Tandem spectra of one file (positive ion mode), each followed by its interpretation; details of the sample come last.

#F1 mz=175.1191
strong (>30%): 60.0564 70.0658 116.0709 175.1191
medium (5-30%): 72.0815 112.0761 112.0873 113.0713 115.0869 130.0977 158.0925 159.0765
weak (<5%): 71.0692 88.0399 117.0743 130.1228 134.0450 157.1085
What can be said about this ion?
The ion is C6H15N4O2+. Eluted at 0.2 min.
Fragment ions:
- 175.1191 = C6H15N4O2+ (precursor)
- 158.0925 = C6H12N3O2+ loss of NH3
- 157.1085 = C6H13N4O+ loss of H2O
- 130.0977 = C5H12N3O+ loss of CH3NO
- 116.0709 = C5H10NO2+ loss of CH5N3
- 115.0869 = C5H11N2O+ loss of CH4N2O
- 113.0713 = C5H9N2O+ loss of CH6N2O
- 112.0873 = C5H10N3+ loss of CH5NO2
- 72.0815 = C4H10N+
- 70.0658 = C4H8N+

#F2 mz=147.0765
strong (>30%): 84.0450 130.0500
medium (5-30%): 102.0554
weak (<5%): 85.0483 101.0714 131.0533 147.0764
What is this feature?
Glutamine, C5H10N2O3, [M+H]+, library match (level 2). SMILES N=C(O)CCC(N)C(=O)O. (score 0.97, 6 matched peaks). Eluted at 0.3 min.
Fragment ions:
- 147.0764 = C5H11N2O3+ (precursor)
- 130.0500 = C5H8NO3+ loss of NH3
- 102.0554 = C4H8NO2+ loss of CH3NO
- 101.0714 = C4H9N2O+ loss of CH2O2
- 84.0450 = C4H6NO+ loss of CH5NO2

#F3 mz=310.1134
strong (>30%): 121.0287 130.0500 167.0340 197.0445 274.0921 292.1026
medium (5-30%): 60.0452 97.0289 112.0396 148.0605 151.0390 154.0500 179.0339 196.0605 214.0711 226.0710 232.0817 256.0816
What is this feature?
[M+H]+ of N-acetylneuraminate (C11H19NO9); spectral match. C(O)(CO)C(O)C1OC(O)(C(=O)O)CC(O)C1NC(C)=O The spectrum does not separate it from Aceneuramic acid (CC(=O)NC(C(O)CC(=O)C(=O)O)C(O)C(O)C(O)CO). Eluted at 0.3 min.
Fragment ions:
- 292.1026 = C11H18NO8+ loss of H2O
- 274.0921 = C11H16NO7+ loss of 2 H2O
- 256.0816 = C11H14NO6+ loss of 3 H2O
- 232.0817 = C9H14NO6+ loss of C2H6O3
- 214.0711 = C9H12NO5+ loss of C2H8O4
- 197.0445 = C9H9O5+
- 196.0605 = C9H10NO4+
- 179.0339 = C9H7O4+
- 167.0340 = C8H7O4+
- 154.0500 = C7H8NO3+
- 151.0390 = C8H7O3+
- 130.0500 = C5H8NO3+
- 121.0287 = C7H5O2+
- 112.0396 = C5H6NO2+
- 60.0452 = C2H6NO+

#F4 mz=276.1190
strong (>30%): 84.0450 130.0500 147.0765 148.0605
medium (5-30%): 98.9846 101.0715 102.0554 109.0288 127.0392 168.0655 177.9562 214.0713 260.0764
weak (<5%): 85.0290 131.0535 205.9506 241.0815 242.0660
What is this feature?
The ion is C10H18N3O6+. Class: Carboxylic acids and derivatives. Eluted at 0.3 min.
Fragment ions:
- 214.0713 = C9H12NO5+ loss of CH6N2O
- 168.0655 = C8H10NO3+
- 148.0605 = C5H10NO4+
- 147.0765 = C5H11N2O3+
- 130.0500 = C5H8NO3+
- 127.0392 = C6H7O3+
- 109.0288 = C6H5O2+
- 102.0554 = C4H8NO2+
- 101.0715 = C4H9N2O+
- 84.0450 = C4H6NO+

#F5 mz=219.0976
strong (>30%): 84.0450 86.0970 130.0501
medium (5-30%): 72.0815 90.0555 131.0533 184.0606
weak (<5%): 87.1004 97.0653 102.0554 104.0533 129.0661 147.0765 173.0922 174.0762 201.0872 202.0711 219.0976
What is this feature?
C8H15N2O5+; most likely C8H14N2O5 as [M+H]+. No structure assigned. Class: Carboxylic acids and derivatives. Eluted at 0.3 min.
Fragment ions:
- 219.0976 = C8H15N2O5+ (precursor)
- 184.0606 = C8H10NO4+ loss of H2O + NH3
- 173.0922 = C7H13N2O3+ loss of CH2O2
- 130.0501 = C5H8NO3+ loss of C3H7NO2
- 90.0555 = C3H8NO2+
- 86.0970 = C5H12N+
- 84.0450 = C4H6NO+
- 72.0815 = C4H10N+
Ranked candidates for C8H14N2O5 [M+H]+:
- N-lactoylglutamine, CC(O)C(=O)NC(CCC(N)=O)C(=O)O, p=0.17
- CC(NC(=O)CCC(N)C(=O)O)C(=O)O, p=0.07
- Alanine glutamate, CC(N)C(=O)NC(CCC(=O)O)C(=O)O, p=0.04
- not listed, p=0.72

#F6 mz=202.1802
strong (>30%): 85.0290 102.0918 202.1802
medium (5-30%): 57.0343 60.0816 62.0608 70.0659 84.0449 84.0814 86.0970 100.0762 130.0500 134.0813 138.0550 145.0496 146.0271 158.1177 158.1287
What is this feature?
The ion is C11H24NO2+. Eluted at 0.3 min.
Fragment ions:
- 202.1802 = C11H24NO2+ (precursor)
- 158.1177 = C8H16NO2+ loss of C3H8
- 102.0918 = C5H12NO+
- 100.0762 = C5H10NO+
- 86.0970 = C5H12N+
- 85.0290 = C4H5O2+
- 84.0814 = C5H10N+
- 84.0449 = C4H6NO+
- 70.0659 = C4H8N+
- 62.0608 = C2H8NO+
- 60.0816 = C3H10N+
- 57.0343 = C3H5O+

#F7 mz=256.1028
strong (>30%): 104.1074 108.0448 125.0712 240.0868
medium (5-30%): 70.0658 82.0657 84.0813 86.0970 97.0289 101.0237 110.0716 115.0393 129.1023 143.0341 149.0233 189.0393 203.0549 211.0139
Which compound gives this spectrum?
The ion is C8H18NO8+. Eluted at 0.3 min.
Fragment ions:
- 203.0549 = C8H11O6+ loss of 2 H2O + NH3
- 189.0393 = C7H9O6+ loss of CH9NO2
- 143.0341 = C6H7O4+
- 115.0393 = C5H7O3+
- 101.0237 = C4H5O3+
- 97.0289 = C5H5O2+

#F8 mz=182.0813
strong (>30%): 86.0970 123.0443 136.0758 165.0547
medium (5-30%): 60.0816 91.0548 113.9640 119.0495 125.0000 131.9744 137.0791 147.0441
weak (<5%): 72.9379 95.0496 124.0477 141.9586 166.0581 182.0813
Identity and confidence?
Tentative: Tyrosine (C9H11NO3, [M+H]+), C(c1ccc(O)cc1)C(N)C(=O)O, or a close isomer. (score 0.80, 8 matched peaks). Eluted at 0.4 min.
Fragment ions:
- 182.0813 = C9H12NO3+ (precursor)
- 165.0547 = C9H9O3+ loss of NH3
- 147.0441 = C9H7O2+ loss of H2O + NH3
- 136.0758 = C8H10NO+ loss of CH2O2
- 123.0443 = C7H7O2+ loss of C2H5NO
- 119.0495 = C8H7O+ loss of CH5NO2
- 95.0496 = C6H7O+ loss of C3H5NO2
- 91.0548 = C7H7+ loss of C2H5NO3

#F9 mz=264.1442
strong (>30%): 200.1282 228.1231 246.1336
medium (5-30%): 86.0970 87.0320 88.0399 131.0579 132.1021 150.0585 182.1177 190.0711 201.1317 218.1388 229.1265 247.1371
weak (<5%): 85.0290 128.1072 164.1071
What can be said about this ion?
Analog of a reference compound (CC(C)CC(NC(C=O)C(O)C(O)C(O)CO)C(=O)O); mass difference -30.0106, -CH2O. Likely C11H21NO6, observed as [M+H]+. The link is tentative. Eluted at 0.4 min.
Fragment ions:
- 246.1336 = C11H20NO5+ loss of H2O
- 228.1231 = C11H18NO4+ loss of 2 H2O
- 218.1388 = C10H20NO4+ loss of CH2O2
- 200.1282 = C10H18NO3+ loss of CH2O2 + H2O
- 190.0711 = C7H12NO5+ loss of C4H10O
- 182.1177 = C10H16NO2+ loss of CH6O4
- 164.1071 = C10H14NO+
- 132.1021 = C6H14NO2+
- 128.1072 = C7H14NO+
- 88.0399 = C3H6NO2+
- 86.0970 = C5H12N+
- 85.0290 = C4H5O2+

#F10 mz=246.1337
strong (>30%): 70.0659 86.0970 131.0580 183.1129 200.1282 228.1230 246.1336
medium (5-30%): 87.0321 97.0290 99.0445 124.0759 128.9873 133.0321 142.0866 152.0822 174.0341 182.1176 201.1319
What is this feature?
The ion is C11H20NO5+. Eluted at 0.4 min.
Fragment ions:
- 246.1336 = C11H20NO5+ (precursor)
- 228.1230 = C11H18NO4+ loss of H2O
- 200.1282 = C10H18NO3+ loss of CH2O2
- 182.1176 = C10H16NO2+ loss of CH2O2 + H2O
- 142.0866 = C7H12NO2+
- 124.0759 = C7H10NO+
- 99.0445 = C5H7O2+
- 97.0290 = C5H5O2+
- 86.0970 = C5H12N+
- 70.0659 = C4H8N+

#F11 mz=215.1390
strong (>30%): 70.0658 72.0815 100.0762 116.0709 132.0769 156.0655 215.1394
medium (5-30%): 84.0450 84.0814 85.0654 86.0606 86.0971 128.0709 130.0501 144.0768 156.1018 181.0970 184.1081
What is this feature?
C10H19N2O3+; most likely C10H18N2O3 as [M+H]+. No structure assigned. Eluted at 0.4 min.
Fragment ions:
- 215.1394 = C10H19N2O3+ (precursor)
- 181.0970 = C9H13N2O2+ loss of CH6O
- 156.1018 = C8H14NO2+ loss of C2H5NO
- 156.0655 = C7H10NO3+ loss of C3H9N
- 130.0501 = C5H8NO3+ loss of C5H11N
- 128.0709 = C6H10NO2+ loss of C4H9NO
- 116.0709 = C5H10NO2+ loss of C5H9NO
- 100.0762 = C5H10NO+
- 86.0971 = C5H12N+
- 86.0606 = C4H8NO+
- 85.0654 = C5H9O+
- 84.0814 = C5H10N+
- 84.0450 = C4H6NO+
- 72.0815 = C4H10N+
- 70.0658 = C4H8N+

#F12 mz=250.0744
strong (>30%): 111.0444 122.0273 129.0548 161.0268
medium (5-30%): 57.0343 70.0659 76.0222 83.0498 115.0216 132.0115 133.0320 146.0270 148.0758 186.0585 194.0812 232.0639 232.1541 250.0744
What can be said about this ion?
C9H16NO5S+; most likely C9H15NO5S as [M+H]+. No structure assigned. Eluted at 0.4 min.
Fragment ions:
- 250.0744 = C9H16NO5S+ (precursor)
- 232.0639 = C9H14NO4S+ loss of H2O
- 186.0585 = C8H12NO2S+ loss of CH2O2 + H2O
- 161.0268 = C6H9O3S+ loss of C3H7NO2
- 148.0758 = C9H10NO+
- 146.0270 = C5H8NO2S+
- 133.0320 = C5H9O2S+
- 132.0115 = C4H6NO2S+
- 129.0548 = C6H9O3+
- 122.0273 = C3H8NO2S+
- 115.0216 = C5H7OS+
- 111.0444 = C6H7O2+
- 83.0498 = C5H7O+
- 76.0222 = C2H6NS+
- 70.0659 = C4H8N+
- 57.0343 = C3H5O+
Ranked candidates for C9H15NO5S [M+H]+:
- CCC(=O)CC(SCC(N)C(=O)O)C(=O)O (in silico), p=0.12
- not listed, p=0.88

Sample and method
Source: Homo sapiens
MS platform: Q Exactive
Study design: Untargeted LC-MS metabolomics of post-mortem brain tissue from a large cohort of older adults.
Sample: material: brain tissue
Title: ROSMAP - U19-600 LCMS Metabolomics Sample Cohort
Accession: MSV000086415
